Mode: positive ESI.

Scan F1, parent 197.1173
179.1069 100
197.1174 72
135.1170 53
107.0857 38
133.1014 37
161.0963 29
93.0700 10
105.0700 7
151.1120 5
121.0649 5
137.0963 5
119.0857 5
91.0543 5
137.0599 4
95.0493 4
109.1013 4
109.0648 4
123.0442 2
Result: Putatively Loliolide (C11H16O3, [M+H]+): CC1(C)CC(O)CC2(C)OC(=O)C=C12. Retention 4.5 min.
Peak assignments: 91.0543: C7H7+; 93.0700: C7H9+; 95.0493: C6H7O+; 105.0700: C8H9+; 107.0857: C8H11+; 109.0648: C7H9O+; 109.1013: C8H13+; 119.0857: C9H11+; 121.0649: C8H9O+; 123.0442: C7H7O2+; 133.1014: C10H13+; 135.1170: C10H15+; 137.0599: C8H9O2+; 137.0963: C9H13O+; 151.1120: C10H15O+; 161.0963: C11H13O+; 179.1069: C11H15O2+; 197.1174: precursor

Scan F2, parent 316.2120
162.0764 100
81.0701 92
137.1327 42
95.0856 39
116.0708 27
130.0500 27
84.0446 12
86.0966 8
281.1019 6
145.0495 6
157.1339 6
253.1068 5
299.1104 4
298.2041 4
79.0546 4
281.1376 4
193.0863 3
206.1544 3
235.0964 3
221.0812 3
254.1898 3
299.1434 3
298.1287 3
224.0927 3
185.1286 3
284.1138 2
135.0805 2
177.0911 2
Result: C16H29NO5, [M+H]+: CC(C)=CCCC(C)=CCNC(C=O)C(O)C(O)C(O)CO or an isomer (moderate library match). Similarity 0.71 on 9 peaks. Retention 4.1 min.
Peak assignments: 79.0546: C6H7+; 81.0701: C6H9+; 84.0446: C4H6NO+; 95.0856: C7H11+; 137.1327: C10H17+; 145.0495: C6H9O4+; 162.0764: C6H12NO4+

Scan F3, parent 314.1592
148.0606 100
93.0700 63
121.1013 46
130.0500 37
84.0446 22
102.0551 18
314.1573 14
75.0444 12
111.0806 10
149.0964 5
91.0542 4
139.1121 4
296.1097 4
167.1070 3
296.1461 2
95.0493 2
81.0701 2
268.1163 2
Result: C15H23NO6, [M+H]+, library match (level 2). SMILES CC(=CCNC(CCC(=O)O)C(=O)O)CCC=C(C)C(=O)O. Retention 3.7 min.
Peak assignments: 75.0444: C3H7O2+; 81.0701: C6H9+; 84.0446: C4H6NO+; 91.0542: C7H7+; 93.0700: C7H9+; 95.0493: C6H7O+; 102.0551: C4H8NO2+; 111.0806: C7H11O+; 121.1013: C9H13+; 130.0500: C5H8NO3+; 139.1121: C9H15O+; 148.0606: C5H10NO4+ from *NC(CCC(=O)O)C(=O)O; 149.0964: C10H13O+; 167.1070: C10H15O2+ from *CC=C(C)CCC=C(C)C(=O)O; 314.1573: precursor

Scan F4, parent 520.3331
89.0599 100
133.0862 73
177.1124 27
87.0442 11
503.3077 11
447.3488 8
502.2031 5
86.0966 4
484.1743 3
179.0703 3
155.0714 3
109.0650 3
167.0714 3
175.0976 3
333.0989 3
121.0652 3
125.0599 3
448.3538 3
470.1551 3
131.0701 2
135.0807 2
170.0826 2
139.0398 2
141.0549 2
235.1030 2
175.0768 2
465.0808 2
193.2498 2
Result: Tentative: undecaethylene glycol (C22H46O12, [M+NH4]+), OCCOCCOCCOCCOCCOCCOCCOCCOCCOCCOCCO, or a close isomer. Compound class: Organooxygen compounds. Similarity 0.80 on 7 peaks. Retention 4.2 min.
Peak assignments: 87.0442: C4H7O2+; 89.0599: C4H9O2+; 131.0701: C6H11O3+; 133.0862: C6H13O3+; 175.0976: C8H15O4+; 177.1124: C8H17O4+; 503.3077: C22H47O12+

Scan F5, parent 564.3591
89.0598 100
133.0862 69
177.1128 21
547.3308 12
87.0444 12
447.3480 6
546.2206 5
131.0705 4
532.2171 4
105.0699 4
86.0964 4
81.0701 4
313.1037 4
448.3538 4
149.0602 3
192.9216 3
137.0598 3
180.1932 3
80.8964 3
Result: Level 3: C24H50O13 | [M+NH4]+ | dodecaethylene glycol or isomer | OCCOCCOCCOCCOCCOCCOCCOCCOCCOCCOCCOCCO. Class: Organic oxygen compounds / Organooxygen compounds. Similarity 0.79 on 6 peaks. Retention 4.4 min.
Peak assignments: 87.0444: C4H7O2+; 89.0598: C4H9O2+; 131.0705: C6H11O3+; 133.0862: C6H13O3+; 177.1128: C8H17O4+

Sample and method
Source given for the study: environmental samples
Instrument: Q Exactive
Run details: material: seawater dissolved organic matter; latitude and longitude as deposited: 34.85 N, 121.43 W; method: C18 reverse phase, positive ESI, Q Exactive; extract: PPL solid-phase extraction, methanol elution
Project: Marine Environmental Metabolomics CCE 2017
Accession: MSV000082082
